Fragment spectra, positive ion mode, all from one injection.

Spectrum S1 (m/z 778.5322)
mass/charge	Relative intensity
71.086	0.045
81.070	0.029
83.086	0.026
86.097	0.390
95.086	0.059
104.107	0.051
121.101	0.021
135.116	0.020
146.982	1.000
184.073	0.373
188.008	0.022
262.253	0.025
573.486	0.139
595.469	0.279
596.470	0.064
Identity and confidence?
Likely formula C42H78NO8P ([M+Na]+, ion C42H78NNaO8P+). Likely class: Glycerophospholipids. Retention time: 12.9 min. CE 30.
Peak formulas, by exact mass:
573.486 = C35H66NaO4+
146.982 = C2H5NaO4P+
104.107 = C5H14NO+
95.086 = C7H11+
86.097 = C5H12N+
71.086 = C5H11+

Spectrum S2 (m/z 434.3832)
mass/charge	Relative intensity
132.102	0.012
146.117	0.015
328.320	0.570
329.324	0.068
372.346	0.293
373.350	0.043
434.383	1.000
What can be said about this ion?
Likely formula C24H51NO5 ([M+H]+, ion C24H52NO5+). Likely class: Organonitrogen compounds. Retention time: 12.9 min. CE 30.
Possible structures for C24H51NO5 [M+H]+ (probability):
CCCCCCCCCCCCCCN(CCOCCO)CCOCCOCCO (in silico) (0.21)
none of these (0.79)
Peak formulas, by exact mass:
434.383 = C24H52NO5+ (precursor)
328.320 = C20H42NO2+

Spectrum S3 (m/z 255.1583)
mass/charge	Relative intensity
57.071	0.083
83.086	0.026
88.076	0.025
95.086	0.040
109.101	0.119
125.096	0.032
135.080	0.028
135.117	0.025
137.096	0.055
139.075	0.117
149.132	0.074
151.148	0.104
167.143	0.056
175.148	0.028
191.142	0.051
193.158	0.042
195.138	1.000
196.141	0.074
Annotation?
Likely formula C14H22O4 ([M+H]+, ion C14H23O4+). Retention time: 12.9 min. CE 30.
Peak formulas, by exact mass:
195.138 = C12H19O2+
193.158 = C13H21O+
191.142 = C13H19O+
167.143 = C11H19O+
151.148 = C11H19+
149.132 = C11H17+
139.075 = C8H11O2+
137.096 = C9H13O+
109.101 = C8H13+
57.071 = C4H9+

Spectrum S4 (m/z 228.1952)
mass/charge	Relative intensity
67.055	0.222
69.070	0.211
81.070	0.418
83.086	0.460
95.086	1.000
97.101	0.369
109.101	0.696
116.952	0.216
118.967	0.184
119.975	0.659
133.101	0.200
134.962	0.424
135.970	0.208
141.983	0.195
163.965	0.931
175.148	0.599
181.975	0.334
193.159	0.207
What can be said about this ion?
Composition C13H26NO2+; not identified further. Retention time: 12.9 min. CE 30.
Peak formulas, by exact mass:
193.159 = C13H21O+
175.148 = C13H19+
133.101 = C10H13+
109.101 = C8H13+
97.101 = C7H13+
95.086 = C7H11+
83.086 = C6H11+
81.070 = C6H9+
69.070 = C5H9+
67.055 = C5H7+

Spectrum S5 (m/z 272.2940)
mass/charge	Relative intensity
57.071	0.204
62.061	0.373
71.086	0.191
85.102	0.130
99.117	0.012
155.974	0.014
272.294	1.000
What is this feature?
Likely formula C17H37NO ([M+H]+, ion C17H38NO+). Retention time: 12.9 min. CE 30.
Possible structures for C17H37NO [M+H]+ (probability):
CCCCCCCCCCCCCC(C)NCCO (in silico) (0.12)
2-pentadecoxyethanamine, CCCCCCCCCCCCCCCOCCN (0.10)
none of these (0.78)
Peak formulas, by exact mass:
272.294 = C17H38NO+ (precursor)
85.102 = C6H13+
71.086 = C5H11+
62.061 = C2H8NO+
57.071 = C4H9+

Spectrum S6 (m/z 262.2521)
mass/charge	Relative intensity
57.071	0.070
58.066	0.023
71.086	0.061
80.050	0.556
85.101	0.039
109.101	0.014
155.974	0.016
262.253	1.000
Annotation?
Composition C18H32N+; not identified further. Likely class: Pyridines and derivatives. Retention time: 12.9 min. CE 30.
Peak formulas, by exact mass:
262.253 = C18H32N+ (precursor)
85.101 = C6H13+
80.050 = C5H6N+
71.086 = C5H11+
58.066 = C3H8N+
57.071 = C4H9+

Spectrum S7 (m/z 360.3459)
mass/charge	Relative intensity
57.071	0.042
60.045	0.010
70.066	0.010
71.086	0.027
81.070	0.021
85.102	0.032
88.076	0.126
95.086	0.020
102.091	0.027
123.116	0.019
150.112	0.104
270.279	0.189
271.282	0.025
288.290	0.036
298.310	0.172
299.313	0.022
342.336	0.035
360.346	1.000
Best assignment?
Composition C21H46NO3+; not identified further. Retention time: 12.9 min. CE 30.
Possible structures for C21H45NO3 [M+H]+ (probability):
CCCCCCCCCCCCCCCN(CCO)CCOCCO (in silico) (0.14)
none of these (0.86)
Peak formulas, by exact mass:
360.346 = C21H46NO3+ (precursor)
342.336 = C21H44NO2+
288.290 = C17H38NO2+
270.279 = C17H36NO+
150.112 = C6H16NO3+
123.116 = C9H15+
102.091 = C5H12NO+
95.086 = C7H11+
88.076 = C4H10NO+
85.102 = C6H13+
81.070 = C6H9+
71.086 = C5H11+
70.066 = C4H8N+
60.045 = C2H6NO+
57.071 = C4H9+

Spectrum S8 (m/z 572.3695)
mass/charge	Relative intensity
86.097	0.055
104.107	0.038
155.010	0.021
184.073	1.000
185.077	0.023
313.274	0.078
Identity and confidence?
Level 3: LPC 22:4 | C30H54NO7P | [M+H]+. Retention time: 12.9 min. CE 30.
Peak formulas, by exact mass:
313.274 = C19H37O3+
184.073 = C5H15NO4P+
86.097 = C5H12N+

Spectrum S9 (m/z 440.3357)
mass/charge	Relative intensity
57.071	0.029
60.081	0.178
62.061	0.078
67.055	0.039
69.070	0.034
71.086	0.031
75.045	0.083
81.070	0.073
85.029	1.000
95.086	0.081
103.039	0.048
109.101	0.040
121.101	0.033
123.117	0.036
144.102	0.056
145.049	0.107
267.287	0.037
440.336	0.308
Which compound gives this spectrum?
[M+H]+ of CAR 18:2;O, C25H45NO5 (rule-based lipid annotation). Retention time: 13.0 min. CE 30.
Peak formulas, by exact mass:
440.336 = C25H46NO5+ (precursor)
145.049 = C6H9O4+
144.102 = C7H14NO2+
109.101 = C8H13+
103.039 = C4H7O3+
95.086 = C7H11+
85.029 = C4H5O2+
81.070 = C6H9+
75.045 = C3H7O2+
62.061 = C2H8NO+
60.081 = C3H10N+

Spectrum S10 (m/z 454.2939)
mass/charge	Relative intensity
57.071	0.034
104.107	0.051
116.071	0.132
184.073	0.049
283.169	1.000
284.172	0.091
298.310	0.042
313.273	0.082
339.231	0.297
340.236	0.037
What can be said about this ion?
Formula C28H39NO4 ([M+H]+), rings plus double bonds: 10. No structure assigned. Retention time: 13.0 min. CE 30.
Peak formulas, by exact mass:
339.231 = C23H31O2+
283.169 = C19H23O2+
116.071 = C5H10NO2+
104.107 = C5H14NO+

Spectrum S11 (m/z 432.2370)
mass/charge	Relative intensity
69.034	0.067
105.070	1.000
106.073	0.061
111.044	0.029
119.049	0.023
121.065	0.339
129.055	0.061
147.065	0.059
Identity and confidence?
Composition C24H34NO6+; not identified further. Retention time: 13.0 min. CE 30.
Peak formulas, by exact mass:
147.065 = C6H11O4+
129.055 = C6H9O3+
121.065 = C8H9O+
105.070 = C8H9+
69.034 = C4H5O+

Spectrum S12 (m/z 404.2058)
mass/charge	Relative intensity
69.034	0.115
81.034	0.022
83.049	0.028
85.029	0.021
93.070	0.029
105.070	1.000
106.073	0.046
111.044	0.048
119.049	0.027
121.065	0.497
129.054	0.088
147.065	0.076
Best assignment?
Likely formula C22H26O6 ([M+NH4]+, ion C22H30NO6+). Retention time: 13.0 min. CE 30.
Possible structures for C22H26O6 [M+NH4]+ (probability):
Cc1ccc(C2OC3COC(c4ccc(C)cc4)OC3C(C(O)CO)O2)cc1 (0.47)
Cc1ccc(C2OCC(C(O)C(O)C3COC(c4ccc(C)cc4)O3)O2)cc1 (0.09)
Cc1ccccc1C1OC2COC(c3ccccc3C)OC2C(C(O)CO)O1 (0.04)
Cc1ccc(C2OCC(C3OC(c4ccc(C)cc4)OC3C(O)CO)O2)cc1 (0.03)
none of these (0.37)
Peak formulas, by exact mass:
147.065 = C6H11O4+
129.054 = C6H9O3+
121.065 = C8H9O+
111.044 = C6H7O2+
105.070 = C8H9+
69.034 = C4H5O+

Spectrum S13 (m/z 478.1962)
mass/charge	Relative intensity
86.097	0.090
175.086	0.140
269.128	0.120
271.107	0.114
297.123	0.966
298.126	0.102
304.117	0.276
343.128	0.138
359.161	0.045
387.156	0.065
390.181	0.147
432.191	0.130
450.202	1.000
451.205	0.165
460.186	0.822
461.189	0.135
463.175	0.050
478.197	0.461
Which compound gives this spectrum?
Composition C26H28N3O6+; not identified further. Retention time: 13.1 min. CE 30.
Peak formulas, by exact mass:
478.197 = C26H28N3O6+ (precursor)
460.186 = C26H26N3O5+
450.202 = C25H28N3O5+
432.191 = C25H26N3O4+
390.181 = C23H24N3O3+
387.156 = C20H23N2O6+
359.161 = C19H23N2O5+
297.123 = C17H17N2O3+
271.107 = C15H15N2O3+
269.128 = C16H17N2O2+
175.086 = C10H11N2O+
86.097 = C5H12N+

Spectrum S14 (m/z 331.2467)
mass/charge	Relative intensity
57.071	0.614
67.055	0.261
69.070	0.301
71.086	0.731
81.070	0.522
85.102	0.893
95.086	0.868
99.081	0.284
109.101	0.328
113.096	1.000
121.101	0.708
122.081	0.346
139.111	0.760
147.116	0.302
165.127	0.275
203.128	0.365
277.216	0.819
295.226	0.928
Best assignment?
Likely formula C18H34O5 ([M+H]+, ion C18H35O5+). Retention time: 13.1 min. CE 30.
Peak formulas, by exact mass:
295.226 = C18H31O3+
277.216 = C18H29O2+
203.128 = C10H19O4+
165.127 = C11H17O+
147.116 = C11H15+
139.111 = C9H15O+
121.101 = C9H13+
113.096 = C7H13O+
109.101 = C8H13+
99.081 = C6H11O+
95.086 = C7H11+
85.102 = C6H13+
81.070 = C6H9+
71.086 = C5H11+
69.070 = C5H9+
67.055 = C5H7+
57.071 = C4H9+

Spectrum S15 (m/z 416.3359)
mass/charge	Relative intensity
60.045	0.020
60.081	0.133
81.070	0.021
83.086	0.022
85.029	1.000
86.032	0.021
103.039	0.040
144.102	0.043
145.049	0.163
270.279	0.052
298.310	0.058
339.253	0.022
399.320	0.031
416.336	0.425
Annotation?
[M+H]+ of CAR 16:0;O, C23H45NO5 (rule-based lipid annotation). Retention time: 13.1 min. CE 30.
Peak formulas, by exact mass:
416.336 = C23H46NO5+ (precursor)
270.279 = C17H36NO+
145.049 = C6H9O4+
144.102 = C7H14NO2+
85.029 = C4H5O2+
60.081 = C3H10N+

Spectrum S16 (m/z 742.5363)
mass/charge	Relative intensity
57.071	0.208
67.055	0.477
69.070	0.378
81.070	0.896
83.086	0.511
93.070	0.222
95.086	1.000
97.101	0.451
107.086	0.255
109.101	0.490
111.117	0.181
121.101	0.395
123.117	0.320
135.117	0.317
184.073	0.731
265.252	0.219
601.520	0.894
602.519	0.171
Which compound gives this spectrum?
Composition C41H77NO8P+; not identified further. Likely class: Glycerophospholipids. Retention time: 13.1 min. CE 30.
Peak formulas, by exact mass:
601.520 = C39H69O4+
265.252 = C18H33O+
184.073 = C5H15NO4P+
135.117 = C10H15+
123.117 = C9H15+
121.101 = C9H13+
111.117 = C8H15+
109.101 = C8H13+
107.086 = C8H11+
97.101 = C7H13+
95.086 = C7H11+
93.070 = C7H9+
83.086 = C6H11+
81.070 = C6H9+
69.070 = C5H9+
67.055 = C5H7+
57.071 = C4H9+

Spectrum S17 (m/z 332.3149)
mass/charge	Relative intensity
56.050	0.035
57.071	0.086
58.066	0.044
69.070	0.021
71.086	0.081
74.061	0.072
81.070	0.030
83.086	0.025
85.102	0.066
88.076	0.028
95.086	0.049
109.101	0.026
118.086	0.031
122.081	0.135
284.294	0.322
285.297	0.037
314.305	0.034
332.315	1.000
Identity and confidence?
Composition C19H42NO3+; not identified further. Likely class: Organonitrogen compounds. Retention time: 13.2 min. CE 30.
Possible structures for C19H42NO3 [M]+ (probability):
CCCCCCCCCCCCCCC[N+](O)(CCO)CCO (in silico) (0.14)
none of these (0.86)
Peak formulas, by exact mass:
332.315 = C19H42NO3+ (precursor)
314.305 = C19H40NO2+
284.294 = C18H38NO+
122.081 = C4H12NO3+
118.086 = C5H12NO2+
109.101 = C8H13+
95.086 = C7H11+
88.076 = C4H10NO+
85.102 = C6H13+
83.086 = C6H11+
81.070 = C6H9+
74.061 = C3H8NO+
71.086 = C5H11+
69.070 = C5H9+
58.066 = C3H8N+
57.071 = C4H9+
56.050 = C3H6N+

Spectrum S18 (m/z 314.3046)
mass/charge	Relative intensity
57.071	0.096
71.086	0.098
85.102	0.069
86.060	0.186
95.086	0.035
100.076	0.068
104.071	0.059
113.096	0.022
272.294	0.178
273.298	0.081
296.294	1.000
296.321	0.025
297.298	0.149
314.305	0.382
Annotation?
Likely formula C19H39NO2 ([M+H]+, ion C19H40NO2+). Retention time: 13.2 min. CE 30.
Peak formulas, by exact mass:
314.305 = C19H40NO2+ (precursor)
296.294 = C19H38NO+
272.294 = C17H38NO+
104.071 = C4H10NO2+
100.076 = C5H10NO+
86.060 = C4H8NO+
85.102 = C6H13+
71.086 = C5H11+
57.071 = C4H9+

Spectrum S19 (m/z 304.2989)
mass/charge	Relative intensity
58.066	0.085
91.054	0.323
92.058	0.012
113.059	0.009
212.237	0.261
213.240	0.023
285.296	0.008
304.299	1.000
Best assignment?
Benzododecinium, CCCCCCCCCCCC[N+](C)(C)Cc1ccccc1 or a close isomer (C21H38N, [M]+). Likely class: Benzene and substituted derivatives. Retention time: 13.2 min. CE 30.
Possible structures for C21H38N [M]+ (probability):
Benzododecinium, CCCCCCCCCCCC[N+](C)(C)Cc1ccccc1 (0.96)
none of these (0.04)
Peak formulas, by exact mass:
304.299 = C21H38N+ (precursor)
212.237 = C14H30N+
91.054 = C7H7+
58.066 = C3H8N+

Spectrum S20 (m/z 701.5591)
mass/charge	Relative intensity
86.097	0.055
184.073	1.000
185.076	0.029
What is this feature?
Fragments are those of a sphingomyelin. Mass fits SM 34:2;O2, C39H77N2O6P, as [M+H]+. Retention time: 13.2 min. CE 30.
Peak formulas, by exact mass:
184.073 = C5H15NO4P+
86.097 = C5H12N+

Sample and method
Organism: Mus musculus
MS platform: Thermo Q Exactive Orbitrap
Time: day 21 after surgery
Method: positive mode
Treatment: unilateral ischemia-reperfusion (UIR)
Strain: C57BL/6
Material: kidney
This injection: chromatography: Reversed phase; ACQUITY UPLC® HSS T3 column
Project: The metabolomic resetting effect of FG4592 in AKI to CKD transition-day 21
